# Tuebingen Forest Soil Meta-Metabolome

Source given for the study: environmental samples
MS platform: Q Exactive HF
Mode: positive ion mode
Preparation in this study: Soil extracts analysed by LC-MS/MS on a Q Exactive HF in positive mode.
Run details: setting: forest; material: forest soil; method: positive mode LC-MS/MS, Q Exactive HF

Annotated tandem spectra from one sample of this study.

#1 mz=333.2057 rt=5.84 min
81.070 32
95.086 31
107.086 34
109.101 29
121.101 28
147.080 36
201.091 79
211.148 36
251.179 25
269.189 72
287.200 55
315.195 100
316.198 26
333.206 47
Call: Ion C20H29O4+, likely [M+H]+ of C20H28O4; structure open. Confidence 0.93.
Peaks:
81.070 = C6H9+
95.086 = C7H11+
107.086 = C8H11+
109.101 = C8H13+
201.091 = C13H13O2+
211.148 = C16H19+
251.179 = C19H23+ (CH6O4 lost)
269.189 = C19H25O+ (CH2O2 + H2O lost)
315.195 = C20H27O3+ (H2O lost)
333.206 = C20H29O4+ (precursor)

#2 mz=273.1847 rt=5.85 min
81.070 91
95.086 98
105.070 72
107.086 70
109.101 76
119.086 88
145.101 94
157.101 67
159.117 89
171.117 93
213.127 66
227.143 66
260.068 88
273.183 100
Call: Unassigned.

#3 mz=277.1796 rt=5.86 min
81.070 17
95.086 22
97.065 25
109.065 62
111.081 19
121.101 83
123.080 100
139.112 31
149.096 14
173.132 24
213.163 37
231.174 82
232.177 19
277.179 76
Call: Ion C17H25O3+, likely [M+H]+ of C17H24O3; structure open. Confidence 0.98.
Peaks:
81.070 = C6H9+
95.086 = C7H11+
97.065 = C6H9O+
109.065 = C7H9O+
111.081 = C7H11O+
123.080 = C8H11O+
139.112 = C9H15O+
173.132 = C13H17+
213.163 = C16H21+ (CH2O2 + H2O lost)
231.174 = C16H23O+ (CH2O2 lost)
277.179 = C17H25O3+ (precursor)
Chance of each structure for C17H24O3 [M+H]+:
13-Keto-8(14)-Podocarpen-18-oic acid, CC1(C(=O)O)CCCC2(C)C3CCC(=O)C=C3CCC12, p=0.55
CC1(C(=O)O)CCC2C(CCC3=CC(=O)CCC32C)C1, p=0.04
CC(C)=C1CC(C)(C(=O)O)C23CCCC12CC(=O)CC3, p=0.03
something else, p=0.38

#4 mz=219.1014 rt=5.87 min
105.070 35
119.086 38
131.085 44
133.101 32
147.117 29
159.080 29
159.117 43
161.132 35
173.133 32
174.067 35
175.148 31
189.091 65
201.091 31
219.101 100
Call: Ion formula C13H15O3+; adduct and structure open. Confidence 1.00.
Peaks:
105.070 = C8H9+
119.086 = C9H11+
159.080 = C11H11O+ (C2H4O2 lost)
174.067 = C11H10O2+•
189.091 = C12H13O2+ (CH2O lost)
201.091 = C13H13O2+ (H2O lost)
219.101 = C13H15O3+ (precursor)

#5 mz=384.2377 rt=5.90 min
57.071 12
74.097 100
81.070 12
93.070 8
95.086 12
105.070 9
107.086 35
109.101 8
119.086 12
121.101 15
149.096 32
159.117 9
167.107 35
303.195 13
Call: Ion formula C20H34NO6+; adduct and structure open. Confidence 1.00.
Peaks:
57.071 = C4H9+
81.070 = C6H9+
93.070 = C7H9+
95.086 = C7H11+
105.070 = C8H9+
107.086 = C8H11+
109.101 = C8H13+
119.086 = C9H11+
167.107 = C10H15O2+
303.195 = C19H27O3+ (CH7NO3 lost)

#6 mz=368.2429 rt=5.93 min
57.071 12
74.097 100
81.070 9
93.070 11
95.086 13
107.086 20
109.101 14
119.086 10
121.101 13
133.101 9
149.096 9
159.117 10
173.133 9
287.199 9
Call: Ion formula C20H34NO5+; adduct and structure open. Confidence 0.98.
Peaks:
57.071 = C4H9+
81.070 = C6H9+
93.070 = C7H9+
95.086 = C7H11+
107.086 = C8H11+
109.101 = C8H13+
119.086 = C9H11+
173.133 = C13H17+

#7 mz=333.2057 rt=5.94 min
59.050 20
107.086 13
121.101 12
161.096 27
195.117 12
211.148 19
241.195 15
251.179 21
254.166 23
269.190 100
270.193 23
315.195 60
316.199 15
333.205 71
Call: Ion C20H29O4+, likely [M+H]+ of C20H28O4; structure open. Confidence 0.98.
Peaks:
59.050 = C3H7O+
107.086 = C8H11+
161.096 = C11H13O+
211.148 = C16H19+
241.195 = C18H25+ (C2H4O4 lost)
251.179 = C19H23+ (CH6O4 lost)
254.166 = C18H22O+•
269.190 = C19H25O+ (CH2O2 + H2O lost)
315.195 = C20H27O3+ (H2O lost)
333.205 = C20H29O4+ (precursor)
Chance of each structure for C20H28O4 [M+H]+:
CC(C)(O)c1cc(O)c2c(c1)CCC1C(C)(C(=O)O)CCCC21C, p=0.12
CC(C)(O)c1ccc2c(c1)C(O)CC1C(C)(C(=O)O)CCCC21C, p=0.10
C=C1C(=O)C23CCC4C(C)(C(=O)O)CCCC4(C)C2CCC1(O)C3, p=0.03
something else, p=0.75

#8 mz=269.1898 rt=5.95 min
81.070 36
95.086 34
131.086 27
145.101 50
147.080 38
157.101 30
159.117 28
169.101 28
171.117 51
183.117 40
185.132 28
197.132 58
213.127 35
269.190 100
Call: Ion formula C19H25O+; adduct and structure open. Confidence 1.00.
Peaks:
81.070 = C6H9+
95.086 = C7H11+
157.101 = C12H13+
169.101 = C13H13+
171.117 = C13H15+ (C6H10O lost)
183.117 = C14H15+ (C5H10O lost)
185.132 = C14H17+ (C5H8O lost)
197.132 = C15H17+ (C4H8O lost)
213.127 = C15H17O+ (C4H8 lost)
269.190 = C19H25O+ (precursor)

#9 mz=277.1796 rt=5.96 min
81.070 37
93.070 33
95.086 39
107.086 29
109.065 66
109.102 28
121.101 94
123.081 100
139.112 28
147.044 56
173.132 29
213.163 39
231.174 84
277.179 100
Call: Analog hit: a known compound | C=C1CCC2C(C)(C(=O)O)CCCC2(C)C1CCC(=CCO)CO | [M+H-H2O]+ | delta -42.0470 | -C3H6. Ion formula C17H25O3+. The scaffold is a hypothesis.
Peaks:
81.070 = C6H9+
93.070 = C7H9+
95.086 = C7H11+
107.086 = C8H11+
109.065 = C7H9O+
109.102 = C8H13+
123.081 = C8H11O+
173.132 = C13H17+
213.163 = C16H21+ (CH2O2 + H2O lost)
231.174 = C16H23O+ (CH2O2 lost)
277.179 = C17H25O3+ (precursor)

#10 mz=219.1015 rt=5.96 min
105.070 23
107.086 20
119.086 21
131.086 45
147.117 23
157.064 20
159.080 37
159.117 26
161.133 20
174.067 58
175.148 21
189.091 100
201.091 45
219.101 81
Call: Ion formula C13H15O3+; adduct and structure open. Confidence 1.00.
Peaks:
105.070 = C8H9+
107.086 = C8H11+
119.086 = C9H11+
157.064 = C11H9O+ (C2H6O2 lost)
159.080 = C11H11O+ (C2H4O2 lost)
174.067 = C11H10O2+•
189.091 = C12H13O2+ (CH2O lost)
201.091 = C13H13O2+ (H2O lost)
219.101 = C13H15O3+ (precursor)

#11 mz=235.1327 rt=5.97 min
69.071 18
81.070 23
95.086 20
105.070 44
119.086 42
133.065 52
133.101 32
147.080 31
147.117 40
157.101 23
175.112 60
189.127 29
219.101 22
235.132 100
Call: Ion C14H19O3+, likely [M+H]+ of C14H18O3; structure open. Confidence 0.84.
Peaks:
69.071 = C5H9+
81.070 = C6H9+
95.086 = C7H11+
105.070 = C8H9+
119.086 = C9H11+
133.065 = C9H9O+
157.101 = C12H13+ (C2H6O3 lost)
175.112 = C12H15O+ (C2H4O2 lost)
189.127 = C13H17O+ (CH2O2 lost)
235.132 = C14H19O3+ (precursor)
Chance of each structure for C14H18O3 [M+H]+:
CC1(C)CC2CC(C=O)=C3COC(=O)CC32C1, p=0.22
CC1CCC2CC(=O)OC2C2(C)C(=O)C=CC12, p=0.08
4-(6,6-dimethyl-2-bicyclo[3.1.1]hept-2-enyl)oxane-2,6-dione, CC1(C)C2CC=C(C3CC(=O)OC(=O)C3)C1C2, p=0.06
something else, p=0.64

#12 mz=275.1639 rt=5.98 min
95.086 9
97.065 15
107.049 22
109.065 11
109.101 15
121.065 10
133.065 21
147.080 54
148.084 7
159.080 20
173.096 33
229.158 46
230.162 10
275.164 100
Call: Ion C17H23O3+, likely [M+H]+ of C17H22O3; structure open. Confidence 0.97.
Peaks:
95.086 = C7H11+
97.065 = C6H9O+
107.049 = C7H7O+
109.065 = C7H9O+
109.101 = C8H13+
121.065 = C8H9O+
133.065 = C9H9O+
159.080 = C11H11O+
173.096 = C12H13O+
229.158 = C16H21O+ (CH2O2 lost)
275.164 = C17H23O3+ (precursor)
Chance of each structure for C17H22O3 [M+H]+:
Podocarpic acid, CC1(C(=O)O)CCCC2(C)c3cc(O)ccc3CCC12, p=0.30
CC1(C(=O)O)CCCC2(C)C3C=CC(=O)C=C3CCC12 (in silico), p=0.03
something else, p=0.67
